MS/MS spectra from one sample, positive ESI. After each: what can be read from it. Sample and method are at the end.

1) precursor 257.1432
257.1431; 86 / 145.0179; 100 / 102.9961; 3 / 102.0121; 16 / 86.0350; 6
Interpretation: Ion C11H21N4OS+, likely [M+H]+ of C11H20N4OS; structure open. Estimated probability 0.99. tR 504 s.

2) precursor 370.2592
335.2220; 55 C20H31O4+ (loss of H2O + NH3) / 335.1848; 19 / 317.2110; 100 C20H29O3+ (loss of 2 H2O + NH3) / 299.2004; 28 C20H27O2+ (loss of H9NO3) / 207.1376; 16 C13H19O2+ / 207.1017; 17 / 189.1275; 14 C13H17O+ / 183.1020; 21 C10H15O3+ / 179.1068; 17 C11H15O2+ / 167.1068; 28 / 165.0912; 18 / 159.1171; 16 C12H15+ / 154.1227; 27 C9H16NO+ / 151.1119; 31 C10H15O+ / 149.0963; 25 / 135.0805; 17 / 133.1013; 24 / 131.0856; 14 C10H11+ / 125.0962; 18 / 123.0805; 29 / 121.1012; 19 / 119.0856; 17 C9H11+ / 109.0649; 30 C7H9O+ / 107.0856; 26 C8H11+ / 99.0442; 35 C5H7O2+ / 95.0856; 21 C7H11+ / 93.0700; 19 C7H9+ / 85.0649; 16 C5H9O+
Interpretation: Ion formula C20H36NO5+; adduct and structure open. Estimated probability 1.00. tR 507 s.

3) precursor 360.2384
171.1017; 46 C9H15O3+ / 153.0911; 100 C9H13O2+ / 111.0805; 16 C7H11O+
Interpretation: Tentative composition C18H34NO6+. Estimated probability 0.86. tR 505 s.

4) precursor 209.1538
209.1535; 34 C13H21O2+ precursor / 191.1431; 59 C13H19O+ (loss of H2O) / 191.1069; 11 / 173.1326; 72 C13H17+ (loss of 2 H2O) / 163.1482; 19 C12H19+ (loss of CH2O2) / 151.1118; 31 C10H15O+ (loss of C3H6O) / 149.1326; 29 C11H17+ (loss of C2H4O2) / 149.0963; 16 / 147.1169; 30 C11H15+ (loss of C2H6O2) / 145.1013; 17 / 135.1169; 11 C10H15+ (loss of C3H6O2) / 135.0804; 17 / 133.1012; 86 / 131.0856; 32 C10H11+ (loss of C3H10O2) / 125.0962; 10 / 123.0805; 15 / 121.1012; 21 / 119.0857; 10 C9H11+ (loss of C4H10O2) / 111.0805; 11 C7H11O+ (loss of C6H10O) / 109.1013; 11 C8H13+ / 109.0649; 19 C7H9O+ / 107.0856; 100 C8H11+ / 105.0699; 36 C8H9+ / 97.0649; 23 C6H9O+ / 95.0856; 75 C7H11+ / 93.0700; 24 C7H9+ / 85.0649; 71 C5H9O+ / 81.0701; 33 C6H9+
Interpretation: Ion formula C13H21O2+; adduct and structure open. Estimated probability 1.00. tR 503 s.

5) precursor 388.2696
321.2057; 6 C19H29O4+ (loss of CH9NO2) / 199.1329; 16 C11H19O3+ / 199.0965; 15 C10H15O4+ / 183.1018; 7 C10H15O3+ / 181.1224; 100 C11H17O2+ / 181.0873; 10 / 171.1018; 28 C9H15O3+ / 167.1069; 6 / 165.0911; 6 / 163.1119; 24 C11H15O+ / 153.0911; 52 C9H13O2+ / 145.1013; 15 / 139.1119; 6 C9H15O+ / 139.0754; 6 C8H11O2+ / 135.0806; 6 / 125.0599; 7 C7H9O2+ / 123.0805; 48 / 121.1012; 19 / 111.0805; 12 C7H11O+ / 109.0650; 9 C7H9O+ / 107.0856; 6 C8H11+ / 105.0700; 12 C8H9+ / 99.0805; 10 C6H11O+ / 99.0441; 8 C5H7O2+ / 95.0857; 7 C7H11+ / 95.0492; 7 C6H7O+ / 93.0700; 8 C7H9+ / 85.0649; 16 C5H9O+
Interpretation: Ion C20H38NO6+, likely [M+NH4]+ of C20H34O6; structure open. Estimated probability 0.90. tR 509 s.

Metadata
Source given for the study: environmental samples
Instrument: Q Exactive
Study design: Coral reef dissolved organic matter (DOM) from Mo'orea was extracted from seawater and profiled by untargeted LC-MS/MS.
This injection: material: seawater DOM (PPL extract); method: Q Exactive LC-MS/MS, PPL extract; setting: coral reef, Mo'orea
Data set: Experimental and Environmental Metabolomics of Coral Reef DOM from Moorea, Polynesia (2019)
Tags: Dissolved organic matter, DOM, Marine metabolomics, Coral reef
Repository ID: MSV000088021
